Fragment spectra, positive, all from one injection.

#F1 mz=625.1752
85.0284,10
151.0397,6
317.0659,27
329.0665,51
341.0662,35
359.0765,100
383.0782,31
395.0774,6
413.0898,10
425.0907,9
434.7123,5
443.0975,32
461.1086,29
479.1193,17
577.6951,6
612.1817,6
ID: Composition C28H33O16+; not identified further. Likely class: Flavonoids. Retention time: 278 s.

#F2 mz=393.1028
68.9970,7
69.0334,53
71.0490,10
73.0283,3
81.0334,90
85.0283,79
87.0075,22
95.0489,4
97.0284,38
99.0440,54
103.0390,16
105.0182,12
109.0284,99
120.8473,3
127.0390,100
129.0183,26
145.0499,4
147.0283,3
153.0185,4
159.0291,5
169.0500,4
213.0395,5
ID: Composition C15H21O12+; not identified further. Retention time: 284 s.

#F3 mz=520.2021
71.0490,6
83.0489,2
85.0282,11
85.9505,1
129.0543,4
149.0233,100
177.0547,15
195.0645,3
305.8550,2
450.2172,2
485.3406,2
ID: Likely formula C22H30O13 ([M+NH4]+, ion C22H34NO13+). Retention time: 285 s.

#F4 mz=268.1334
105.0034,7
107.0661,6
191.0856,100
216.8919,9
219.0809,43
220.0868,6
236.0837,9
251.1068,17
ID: Composition C17H18NO2+; not identified further. Retention time: 288 s.

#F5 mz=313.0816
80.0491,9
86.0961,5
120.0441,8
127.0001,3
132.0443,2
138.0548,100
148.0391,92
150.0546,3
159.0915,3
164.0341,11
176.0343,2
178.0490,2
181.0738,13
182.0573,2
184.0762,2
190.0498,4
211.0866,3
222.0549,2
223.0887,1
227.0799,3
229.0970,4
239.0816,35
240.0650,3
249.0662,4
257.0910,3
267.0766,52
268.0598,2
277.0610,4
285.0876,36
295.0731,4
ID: Likely formula C16H12N2O5 ([M+H]+, ion C16H13N2O5+). Retention time: 291 s.

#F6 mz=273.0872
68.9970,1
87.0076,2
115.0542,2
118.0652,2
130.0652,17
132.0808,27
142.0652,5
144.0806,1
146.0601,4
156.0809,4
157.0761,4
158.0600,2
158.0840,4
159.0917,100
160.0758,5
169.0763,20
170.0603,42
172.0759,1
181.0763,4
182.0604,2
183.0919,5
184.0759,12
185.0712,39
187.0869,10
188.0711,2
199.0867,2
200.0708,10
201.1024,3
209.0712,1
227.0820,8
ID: Composition C14H13N2O4+; not identified further. Likely class: Carboxylic acids and derivatives. Retention time: 292 s.

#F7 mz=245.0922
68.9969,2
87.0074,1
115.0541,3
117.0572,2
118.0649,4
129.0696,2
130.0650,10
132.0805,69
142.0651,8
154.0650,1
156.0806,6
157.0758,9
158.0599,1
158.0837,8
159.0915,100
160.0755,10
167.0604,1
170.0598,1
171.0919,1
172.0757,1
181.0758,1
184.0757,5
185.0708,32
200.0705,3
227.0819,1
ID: Composition C13H13N2O3+; not identified further. Likely class: Indoles and derivatives. Retention time: 293 s.

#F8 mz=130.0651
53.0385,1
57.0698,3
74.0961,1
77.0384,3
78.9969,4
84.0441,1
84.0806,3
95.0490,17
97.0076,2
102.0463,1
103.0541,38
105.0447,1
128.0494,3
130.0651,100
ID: C9H7N, seen as [M+H]+. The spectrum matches Quinoline, c1ccnc2ccccc12 (MSI level 2). Could also be Isoquinoline (c1ccc2cnccc2c1). Class: Quinolines and derivatives. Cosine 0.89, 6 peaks. Co-elutes with F6, which gives this ion as a fragment: possibly formed in the source. Retention time: 293 s.

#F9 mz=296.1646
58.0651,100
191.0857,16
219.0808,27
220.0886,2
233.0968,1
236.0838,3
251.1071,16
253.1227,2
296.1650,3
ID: Likely formula C19H22NO2 ([M]+, ion C19H22NO2+). Likely class: Aporphines. Retention time: 295 s.
Chance of each structure for C19H22NO2 [M]+: COc1ccc2c(c1O)-c1cccc3c1C(C2)[N+](C)(C)CC3 0.14 | COc1cc2c3c(c1O)-c1ccccc1CC3[N+](C)(C)CC2 (in silico) 0.12 | Annonamine, COc1c(O)cc2c3c1-c1ccccc1CC3[N+](C)(C)CC2 0.08 | not listed 0.66

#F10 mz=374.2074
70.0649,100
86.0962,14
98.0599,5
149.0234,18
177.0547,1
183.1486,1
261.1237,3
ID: Likely formula C20H27N3O4 ([M+H]+, ion C20H28N3O4+). Retention time: 299 s.

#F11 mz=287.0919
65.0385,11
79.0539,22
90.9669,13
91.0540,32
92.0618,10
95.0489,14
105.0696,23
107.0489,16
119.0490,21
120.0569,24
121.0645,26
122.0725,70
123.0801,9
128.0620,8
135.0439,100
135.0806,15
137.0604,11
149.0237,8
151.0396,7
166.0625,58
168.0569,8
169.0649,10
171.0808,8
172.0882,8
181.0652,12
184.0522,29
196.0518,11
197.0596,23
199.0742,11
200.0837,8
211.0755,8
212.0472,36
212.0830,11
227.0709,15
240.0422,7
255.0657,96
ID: Likely formula C16H14O5 ([M+H]+, ion C16H15O5+). Retention time: 299 s.
Chance of each structure for C16H14O5 [M+H]+: COC(=O)c1ccc(OC)c(Oc2ccc(C=O)cc2)c1 0.44 | COC(=O)c1ccc(Oc2cc(C=O)ccc2OC)cc1 0.05 | not listed 0.51

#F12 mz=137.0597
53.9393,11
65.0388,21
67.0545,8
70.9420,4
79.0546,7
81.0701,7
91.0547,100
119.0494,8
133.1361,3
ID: Composition C8H9O2+; not identified further. Retention time: 306 s.

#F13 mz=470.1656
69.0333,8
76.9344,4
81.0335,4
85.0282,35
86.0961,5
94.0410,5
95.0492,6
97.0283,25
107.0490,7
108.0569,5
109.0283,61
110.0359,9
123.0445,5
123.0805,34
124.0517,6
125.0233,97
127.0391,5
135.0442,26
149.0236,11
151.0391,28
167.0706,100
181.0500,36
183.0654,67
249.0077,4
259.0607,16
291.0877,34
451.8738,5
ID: Ion formula probably C21H28NO11+. Retention time: 308 s.

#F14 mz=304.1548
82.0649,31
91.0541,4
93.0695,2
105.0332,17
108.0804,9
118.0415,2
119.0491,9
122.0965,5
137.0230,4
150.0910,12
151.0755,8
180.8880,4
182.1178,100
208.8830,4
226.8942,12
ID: Putatively Cocaine (C17H21NO4, [M+H]+): COC(=O)C1C(OC(=O)c2ccccc2)CC2CCC1N2C. Class: Benzenoids / Benzene and substituted derivatives. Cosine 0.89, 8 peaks. Retention time: 313 s.

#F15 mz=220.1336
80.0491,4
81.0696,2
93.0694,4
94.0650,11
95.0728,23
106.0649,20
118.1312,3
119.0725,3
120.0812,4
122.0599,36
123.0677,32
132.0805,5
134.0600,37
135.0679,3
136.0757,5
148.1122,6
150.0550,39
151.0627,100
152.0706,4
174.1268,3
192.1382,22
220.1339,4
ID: Likely formula C13H17NO2 ([M+H]+, ion C13H18NO2+). Retention time: 320 s.

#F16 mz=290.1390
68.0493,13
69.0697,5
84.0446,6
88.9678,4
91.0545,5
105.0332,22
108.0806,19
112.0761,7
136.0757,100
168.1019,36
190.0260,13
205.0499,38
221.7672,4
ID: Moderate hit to Norcocaine, O(C(=O)c1ccccc1)C1CC2CCC(N2)C1C(=O)OC; C16H19NO4 as [M+H]+. The formula is firmer than the structure. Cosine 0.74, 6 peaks. Retention time: 321 s.

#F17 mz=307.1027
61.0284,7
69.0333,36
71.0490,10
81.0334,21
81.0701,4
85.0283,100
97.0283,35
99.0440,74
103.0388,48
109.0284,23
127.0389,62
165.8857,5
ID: Composition C12H19O9+; not identified further. Retention time: 322 s.

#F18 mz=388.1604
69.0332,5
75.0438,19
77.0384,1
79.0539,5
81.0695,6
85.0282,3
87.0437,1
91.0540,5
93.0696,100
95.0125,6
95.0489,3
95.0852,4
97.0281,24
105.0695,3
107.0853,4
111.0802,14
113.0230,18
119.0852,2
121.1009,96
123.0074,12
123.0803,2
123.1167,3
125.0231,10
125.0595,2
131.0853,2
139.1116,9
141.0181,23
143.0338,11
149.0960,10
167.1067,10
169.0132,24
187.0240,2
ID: Likely formula C17H22O9 ([M+NH4]+, ion C17H26NO9+). Retention time: 331 s.

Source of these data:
Sample origin: Piper
MS platform: Orbitrap ID-X
Preparation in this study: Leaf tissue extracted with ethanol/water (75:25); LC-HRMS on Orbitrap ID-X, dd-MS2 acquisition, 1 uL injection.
Material: leaf
Method: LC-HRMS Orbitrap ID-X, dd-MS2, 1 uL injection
Extract: ethanol/water 75:25
Dataset: Piper Plants LC-HRMS Screening
Tags: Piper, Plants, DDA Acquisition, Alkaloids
